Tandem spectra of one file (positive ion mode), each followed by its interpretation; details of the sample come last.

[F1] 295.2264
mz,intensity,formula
105.0701,321,C8H9+
107.0857,489,C8H11+
109.0651,131,
109.1014,246,C8H13+
117.0699,93,
119.0857,184,C9H11+
121.1013,220,
123.1169,111,C9H15+
125.0961,240,
131.0853,88,C10H11+
133.1011,413,C10H13+
135.0805,106,
135.1168,250,C10H15+
147.1167,321,C11H15+
149.1324,240,C11H17+
151.1116,999,C10H15O+
161.1323,417,C12H17+
163.1479,135,C12H19+
165.1273,138,C11H17O+
171.1167,171,
175.1481,113,C13H19+
179.1427,102,C12H19O+
185.1322,108,
231.2104,170,C17H27+ loss of CH2O2 + H2O
241.1947,162,C18H25+ loss of 3 H2O
249.2207,214,C17H29O+ loss of CH2O2
259.2055,124,C18H27O+ loss of 2 H2O
277.2158,944,C18H29O2+ loss of H2O
Which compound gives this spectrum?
Level 3: C18H30O3 | [M+H]+ | FA 18:3;O or isomer. Belongs to fatty acid. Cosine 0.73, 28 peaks. RT = 5.6 min

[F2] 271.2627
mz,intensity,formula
101.0599,26,C5H9O2+
103.0757,529,C5H11O2+
107.0858,54,C8H11+
109.1012,65,C8H13+
111.0809,63,C7H11O+
111.1170,44,C8H15+
115.0756,23,C6H11O2+
117.0911,320,C6H13O2+
121.1013,101,
123.1166,19,C9H15+
125.0962,63,C8H13O+
131.1067,94,C7H15O2+
135.1166,87,C10H15+
139.1113,48,C9H15O+
145.1222,36,C8H17O2+
149.1326,62,C11H17+
153.1271,30,
159.1376,25,C9H19O2+
163.1478,25,
167.1431,18,
173.1540,18,C10H21O2+ loss of C7H14
177.1637,20,
187.1689,26,C11H23O2+ loss of C6H12
219.2105,32,C16H27+ loss of CH8O2
271.2627,999,C17H35O2+ precursor
Annotation?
Formula C17H34O2, ion [M+H]+. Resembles Methyl hexadecanoate (CCCCCCCCCCCCCCCC(=O)OC) but not peak for peak; possibly an isomer. Branching and double-bond position are not determined by this spectrum. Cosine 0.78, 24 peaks. RT = 7.8 min

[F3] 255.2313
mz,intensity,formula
101.0600,81,
107.0858,602,C8H11+
109.1014,493,C8H13+
111.0807,344,C7H11O+
111.1170,277,C8H15+
113.0963,50,C7H13O+
115.0756,87,
121.1013,775,
123.1170,305,C9H15+
125.0961,337,C8H13O+
125.1323,49,C9H17+
127.1118,41,C8H15O+
129.0907,83,
135.1168,999,C10H15+
137.1325,163,C10H17+
139.1116,344,C9H15O+
149.1324,928,
151.1480,67,C11H19+
153.1272,301,C10H17O+
163.1480,580,
167.1429,216,C11H19O+ loss of C5H12O
177.1640,175,C13H21+ loss of C3H10O2
181.1586,123,
195.1378,81,
195.1742,48,
219.2105,694,
229.0748,62,
237.2206,218,
What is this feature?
C16H30O2, [M+H]+: FA 16:1 or an isomer (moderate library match). The chain is known only by its carbons and double bonds. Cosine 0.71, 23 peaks. RT = 6.7 min

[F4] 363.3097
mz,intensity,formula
107.0706,94,
111.1169,81,
133.0859,999,
149.0227,94,
151.0963,165,C6H15O4+
177.1120,119,
195.1227,362,C8H19O5+
Annotation?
[M+H]+, C20H42O5, CCCCCCCCCCCCOCCOCCOCCOCCO, 3,6,9,12-Tetraoxatetracosan-1-ol [level 2] Chain isomers are possible. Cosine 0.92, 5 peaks. RT = 5.7 min

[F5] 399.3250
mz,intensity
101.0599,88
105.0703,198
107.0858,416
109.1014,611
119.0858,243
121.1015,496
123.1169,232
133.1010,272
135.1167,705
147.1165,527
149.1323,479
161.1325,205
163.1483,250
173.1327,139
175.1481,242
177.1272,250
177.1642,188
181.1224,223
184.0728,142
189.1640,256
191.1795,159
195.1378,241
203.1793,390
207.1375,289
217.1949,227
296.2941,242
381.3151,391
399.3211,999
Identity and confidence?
No confident match or formula. RT = 7.0 min

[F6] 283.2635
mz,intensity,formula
101.0603,91,
107.0858,620,C8H11+
109.1013,531,C8H13+
111.0807,361,C7H11O+
111.1170,405,C8H15+
113.0965,40,
115.0756,118,C6H11O2+
121.1014,899,
123.1169,280,C9H15+
125.0961,447,C8H13O+
125.1326,96,C9H17+
129.0910,85,C7H13O2+
135.1168,999,C10H15+
137.1324,141,C10H17+
139.1116,502,C9H15O+
149.1324,717,C11H17+
151.1478,90,C11H19+
153.1275,290,C10H17O+
163.1479,519,
165.1638,83,C12H21+
167.1427,255,C11H19O+
177.1638,366,
181.1583,110,C12H21O+
191.1793,261,
195.1745,91,C13H23O+ loss of C5H12O
205.1949,49,C15H25+ loss of C3H10O2
247.2420,532,C18H31+ loss of 2 H2O
265.2520,175,C18H33O+ loss of H2O
Best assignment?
[M+H]+ of C18H34O2. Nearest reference: FA 18:1; the fit is partial. RT = 6.6 min

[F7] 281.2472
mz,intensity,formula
105.0701,255,C8H9+
107.0858,367,C8H11+
109.1015,660,C8H13+
111.1171,496,C8H15+
119.0857,448,C9H11+
121.1013,433,
123.1169,371,C9H15+
125.1324,116,C9H17+
133.1012,670,C10H13+
135.1167,442,C10H15+
137.0960,239,C9H13O+
137.1321,175,C10H17+
147.1168,592,C11H15+
149.1324,395,C11H17+
151.1118,203,C10H15O+
151.1481,151,C11H19+
161.1323,555,
163.1481,301,C12H19+
165.1273,195,C11H17O+
165.1637,121,C12H21+
175.1481,399,
179.1431,204,C12H19O+
189.1635,320,
193.1585,131,C13H21O+ loss of C5H12O
219.2101,119,C16H27+ loss of C2H6O2
221.2263,229,C16H29+ loss of C2H4O2
245.2262,999,C18H29+ loss of 2 H2O
263.2364,417,C18H31O+ loss of H2O
What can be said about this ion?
[M+H]+ of C18H32O2. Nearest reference: FA 18:2; the fit is partial. Class: fatty acid. RT = 5.6 min

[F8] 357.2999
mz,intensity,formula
107.0858,342,C8H11+
109.1014,559,C8H13+
111.0806,140,C7H11O+
111.1170,249,C8H15+
121.1013,999,
123.1169,230,C9H15+
125.0963,74,C8H13O+
125.1324,60,C9H17+
135.1167,905,C10H15+
137.1324,96,C10H17+
139.1116,104,C9H15O+
149.1323,429,C11H17+
151.1481,121,C11H19+
153.1272,68,C10H17O+
163.1479,188,C12H19+
165.1636,111,C12H21+
167.1428,44,C11H19O+
177.1635,124,C13H21+
191.1789,79,C14H23+
205.1942,45,
247.2416,645,C18H31+
265.2518,554,C18H33O+ loss of C3H8O3
339.2888,599,C21H39O3+ loss of H2O
What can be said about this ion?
Level 3: C21H40O4 | [M+H]+ | MG 18:1 or isomer. Double-bond position and branching are not determined. RT = 5.3 min

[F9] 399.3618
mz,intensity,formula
105.0701,176,
107.0858,140,C8H11+
109.1014,184,
111.1170,104,
119.0855,115,C9H11+
121.1011,96,
123.1169,133,
131.0855,97,C10H11+
133.1011,215,C10H13+
135.1167,168,C10H15+
137.1325,99,
145.1010,235,C11H13+
147.1166,255,C11H15+
149.1324,155,C11H17+
159.1167,787,C12H15+
161.1323,445,C12H17+
173.1323,316,C13H17+
175.1478,106,
177.1271,172,C12H17O+
187.1478,178,C14H19+
199.1479,228,C15H19+
201.1634,141,C15H21+
213.1636,291,C16H21+
215.1792,101,
241.1947,144,
255.2101,244,C19H27+
381.3509,999,C28H45+ loss of H2O
399.3615,240,C28H47O+ precursor
What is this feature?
Formula C28H46O, ion [M+H]+. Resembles Brassicasterol (CC(C)C(C)C=CC(C)C1CCC2C3CC=C4CC(O)CCC4(C)C3CCC12C) but not peak for peak; possibly an isomer. Compound class: Lipids and lipid-like molecules > Steroids and steroid derivatives. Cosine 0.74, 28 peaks. RT = 7.4 min

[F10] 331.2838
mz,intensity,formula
103.0758,86,
109.1014,999,C8H13+
111.1171,122,C8H15+
123.1169,439,C9H15+
137.1324,150,C10H17+
149.0958,95,
151.1478,80,C11H19+
165.1640,42,C12H21+
221.2263,42,C16H29+
239.2369,104,C16H31O+ loss of C3H8O3
257.2470,209,C16H33O2+ loss of C3H6O2
313.2732,897,C19H37O3+ loss of H2O
Which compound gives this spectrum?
C19H38O4, [M+H]+: MG 16:0 or an isomer (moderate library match). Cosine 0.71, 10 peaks. RT = 6.4 min

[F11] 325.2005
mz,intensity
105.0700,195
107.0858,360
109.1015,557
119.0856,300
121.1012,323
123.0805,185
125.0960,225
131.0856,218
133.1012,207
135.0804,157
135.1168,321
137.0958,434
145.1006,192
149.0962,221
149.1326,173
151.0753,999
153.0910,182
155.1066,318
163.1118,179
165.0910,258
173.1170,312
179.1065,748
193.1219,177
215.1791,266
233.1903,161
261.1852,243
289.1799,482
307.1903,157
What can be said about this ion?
No annotation. RT = 4.5 min

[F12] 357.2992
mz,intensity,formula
105.0337,47,
107.0858,325,C8H11+
109.1014,579,C8H13+
111.0806,105,C7H11O+
111.1170,224,C8H15+
119.0495,67,
121.1013,999,
123.1170,231,C9H15+
125.0960,81,C8H13O+
125.1328,56,C9H17+
135.1167,873,C10H15+
137.1323,98,C10H17+
139.1119,100,C9H15O+
149.1323,462,C11H17+
151.1480,113,C11H19+
153.1275,60,C10H17O+
163.0750,67,
163.1478,216,C12H19+
165.1637,134,C12H21+
167.1430,37,C11H19O+
169.1583,32,
177.0907,75,
177.1637,119,C13H21+
191.1790,89,C14H23+
205.1952,46,
247.2416,583,C18H31+
265.2522,553,C18H33O+ loss of C3H8O3
339.2890,556,C21H39O3+ loss of H2O
Which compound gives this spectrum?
Level 3: C21H40O4 | [M+H]+ | MG 18:1 or isomer. Class: monoacylglycerol. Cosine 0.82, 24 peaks. RT = 5.7 min

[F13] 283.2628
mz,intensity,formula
101.0600,70,
107.0858,600,C8H11+
109.1014,540,C8H13+
111.0807,349,C7H11O+
111.1171,406,C8H15+
115.0757,135,C6H11O2+
121.1013,853,
123.1170,250,C9H15+
125.0961,390,C8H13O+
125.1328,104,C9H17+
129.0912,85,C7H13O2+
135.1167,999,C10H15+
137.1323,102,C10H17+
139.1117,503,C9H15O+
149.1324,822,C11H17+
151.1481,88,C11H19+
153.1271,306,C10H17O+
163.1480,579,
165.1635,77,C12H21+
167.1430,217,C11H19O+
177.1637,406,
181.1581,132,C12H21O+
191.1792,219,
195.1740,92,C13H23O+ loss of C5H12O
205.1950,123,C15H25+ loss of C3H10O2
209.1899,62,C14H25O+ loss of C4H10O
247.2416,601,C18H31+ loss of 2 H2O
265.2520,176,C18H33O+ loss of H2O
Best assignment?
[M+H]+ of C18H34O2. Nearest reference: FA 18:1; the fit is partial. RT = 7.0 min

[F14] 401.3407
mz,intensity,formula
105.0703,65,C8H9+
107.0858,59,C8H11+
109.1013,153,C8H13+
119.0855,57,C9H11+
121.1014,94,
123.1169,44,C9H15+
131.0858,64,C10H11+
133.1011,214,C10H13+
135.1166,101,C10H15+
147.1169,56,C11H15+
157.1011,176,C12H13+
159.1166,91,C12H15+
161.1317,48,
163.1116,81,C11H15O+
171.1164,74,C13H15+
173.1327,52,C13H17+
185.1323,52,C14H17+
197.1319,64,C15H17+
199.1481,62,C15H19+
211.1480,58,C16H19+
225.1633,55,
239.1794,49,
247.2404,47,
253.1943,58,
275.2362,101,C19H31O+
289.2521,95,
365.3197,397,C27H41+ loss of 2 H2O
383.3302,999,C27H43O+ loss of H2O
Which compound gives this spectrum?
Formula C27H44O2, ion [M+H]+. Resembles 7-Oxocholesterol (C(CCC(C)C)C(C)C1CCC2C3C(=O)C=C4CC(O)CCC4(C)C3CCC12C) but not peak for peak; possibly an isomer. RT = 7.0 min

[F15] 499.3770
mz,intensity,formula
105.0704,90,C8H9+
107.0858,59,C8H11+
109.1017,115,C8H13+
119.0857,110,C9H11+
121.1012,112,
133.1013,120,C10H13+
135.1166,101,C10H15+
147.1168,85,C11H15+
149.1326,55,C11H17+
161.1328,123,C12H17+
163.1479,101,C12H19+
173.1315,33,
175.1481,562,C13H19+
177.1638,32,C13H21+
187.1480,117,
189.1637,999,C14H21+
191.1792,609,C14H23+
203.1792,200,C15H23+
217.1947,124,C16H25+
257.2295,35,
379.3367,186,
439.3552,126,C30H47O2+ loss of C2H4O2
481.3264,40,
Identity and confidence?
Formula C32H50O4, ion [M+H]+. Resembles Ursolic acid 3-acetate (CC(=O)OC1CCC2(C)C(CCC3(C)C2CC=C2C4C(C)C(C)CCC4(C(=O)O)CCC23C)C1(C)C) but not peak for peak; possibly an isomer. Could also be Oleanolic acid 3-acetate (CC(=O)OC1CCC2(C)C(CCC3(C)C2CC=C2C4CC(C)(C)CCC4(C(=O)O)CCC23C)C1(C)C). Class: Prenol lipids. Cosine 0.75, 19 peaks. RT = 6.8 min

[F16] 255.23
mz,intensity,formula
101.0602,33,
107.0858,549,C8H11+
109.1014,434,C8H13+
111.0807,337,C7H11O+
111.1171,265,C8H15+
113.0967,57,C7H13O+
115.0755,130,C6H11O2+
121.1013,789,
123.1169,298,C9H15+
125.0961,359,C8H13O+
125.1325,35,C9H17+
127.1118,35,C8H15O+
129.0911,77,C7H13O2+
135.1168,999,C10H15+
137.1324,166,C10H17+
139.1116,376,C9H15O+
149.1324,796,
151.1484,60,C11H19+
153.1271,241,C10H17O+
163.1478,502,
167.1431,192,C11H19O+ loss of C5H12O
177.1634,197,C13H21+ loss of C3H10O2
181.1589,104,C12H21O+ loss of C4H10O
191.1791,33,
195.1381,31,
219.2104,652,
228.9784,72,
237.2203,186,
Best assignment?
C16H30O2, [M+H]+: FA 16:1 or an isomer (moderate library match). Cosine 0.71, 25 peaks. RT = 5.3 min

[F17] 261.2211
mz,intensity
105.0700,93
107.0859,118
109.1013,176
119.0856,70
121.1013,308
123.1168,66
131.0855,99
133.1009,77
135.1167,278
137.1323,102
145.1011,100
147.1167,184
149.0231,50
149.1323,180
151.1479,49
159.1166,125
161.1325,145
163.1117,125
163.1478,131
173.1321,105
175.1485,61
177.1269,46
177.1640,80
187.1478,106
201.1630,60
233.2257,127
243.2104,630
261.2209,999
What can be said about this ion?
Unknown. RT = 5.9 min

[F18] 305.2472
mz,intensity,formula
105.0702,162,C8H9+
107.0858,290,C8H11+
109.1014,160,C8H13+
119.0856,122,C9H11+
121.1013,536,
123.1170,79,C9H15+
131.0856,69,C10H11+
133.1011,129,C10H13+
135.1168,228,C10H15+
147.1165,100,C11H15+
149.0961,68,C10H13O+
149.1323,167,C11H17+
161.1323,108,C12H17+
163.1478,128,C12H19+
175.1118,72,C12H15O+
175.1479,125,C13H19+
177.1636,139,C13H21+
185.1323,95,
189.1640,104,
191.1792,172,C14H23+
193.1226,82,C12H17O2+
203.1434,71,C14H19O+
207.1375,84,C13H19O2+ loss of C7H14
221.1534,223,C14H21O2+ loss of C6H12
235.1690,223,C15H23O2+ loss of C5H10
269.2259,77,C20H29+ loss of 2 H2O
287.2366,70,C20H31O+ loss of H2O
305.2474,999,C20H33O2+ precursor
What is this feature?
C20H32O2, [M+H]+: FA 20:4 or an isomer (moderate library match). RT = 6.7 min

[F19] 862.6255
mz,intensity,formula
252.2683,106,C17H34N+
264.2683,999,C18H34N+
282.2786,123,C18H36NO+
Identity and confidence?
[M+H]+ of C46H87NO13. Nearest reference: Hex2Cer 18:1;O2/16:0; the fit is partial. RT = 7.9 min

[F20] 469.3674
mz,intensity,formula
105.0701,144,C8H9+
107.0859,235,C8H11+
109.1013,266,C8H13+
119.0857,327,C9H11+
121.1013,333,
123.1169,177,C9H15+
133.1012,464,C10H13+
135.1168,240,C10H15+
145.1012,158,C11H13+
147.1166,342,C11H15+
149.1323,142,C11H17+
153.1272,310,
161.1322,192,C12H17+
173.1322,196,C13H17+
175.1480,848,C13H19+
177.1636,217,C13H21+
187.1479,833,C14H19+
189.1636,893,C14H21+
191.1790,235,C14H23+
201.1636,899,C15H21+
203.1792,999,C15H23+
215.1792,242,C16H23+
217.1950,223,
221.1897,173,C15H25O+
257.2267,143,
391.3360,313,C29H43+ loss of C2H6O3
409.3461,151,C29H45O+ loss of C2H4O2
451.3580,138,C31H47O2+ loss of H2O
What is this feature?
Level 3: C31H48O3 | [M+H]+ | methyl betulonate or isomer | C=C(C)C1CCC2(C(=O)OC)CCC3(C)C(CCC4C5(C)CCC(=O)C(C)(C)C5CCC43C)C12. Belongs to Prenol lipids. RT = 7.3 min

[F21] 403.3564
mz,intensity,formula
105.0699,158,C8H9+
107.0857,102,C8H11+
109.1015,173,C8H13+
111.1173,73,
119.0854,75,C9H11+
121.1012,114,
123.1171,81,C9H15+
129.0183,132,
133.1010,191,C10H13+
135.1172,142,C10H15+
145.1013,129,C11H13+
147.1169,133,C11H15+
149.1324,81,C11H17+
157.0131,71,
159.1166,374,C12H15+
161.1324,134,C12H17+
171.1375,267,
173.1317,174,C13H17+
177.1276,67,C12H17O+
185.0808,116,
187.1482,159,C14H19+
201.1632,104,C15H21+
213.1633,159,C16H21+
227.1791,89,
241.1941,153,
255.2106,89,
367.3354,571,C27H43+ loss of 2 H2O
385.3463,999,C27H45O+ loss of H2O
What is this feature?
C27H46O2, [M+H]+: CC(C)CCCC(C)C1CCC2C3CC4OC45CC(O)CCC5(C)C3CCC12C or an isomer (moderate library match). Ambiguous: 15-ketocholestane (CC(C)CCCC(C)C1CC(=O)C2C3CCC4CC(O)CCC4(C)C3CCC12C) fits too. RT = 6.7 min

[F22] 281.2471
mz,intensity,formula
105.0702,388,C8H9+
107.0858,506,C8H11+
109.1014,999,C8H13+
111.1171,574,C8H15+
119.0857,540,C9H11+
121.1013,437,
123.0807,218,
123.1169,500,C9H15+
125.0961,131,C8H13O+
125.1325,125,C9H17+
133.1012,817,C10H13+
135.1167,415,C10H15+
137.0959,314,C9H13O+
137.1325,268,C10H17+
147.1167,726,C11H15+
149.1324,343,C11H17+
151.1117,336,C10H15O+
161.1324,679,
163.1481,225,C12H19+
165.1272,259,C11H17O+
175.1480,383,
179.1432,172,C12H19O+
189.1636,261,
219.1743,569,
219.2086,126,
221.2262,160,C16H29+ loss of C2H4O2
245.2261,716,C18H29+ loss of 2 H2O
263.2363,269,C18H31O+ loss of H2O
What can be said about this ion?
Tentative: FA 18:2 (C18H32O2, [M+H]+). Double-bond position and branching are not determined. RT = 4.9 min

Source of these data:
Organisms in the study include: Homo sapiens, Felis catus
Instrument: qExactive
This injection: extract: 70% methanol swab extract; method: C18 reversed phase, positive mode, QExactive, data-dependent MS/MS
Title: Fermentation Festival Samples GNPS
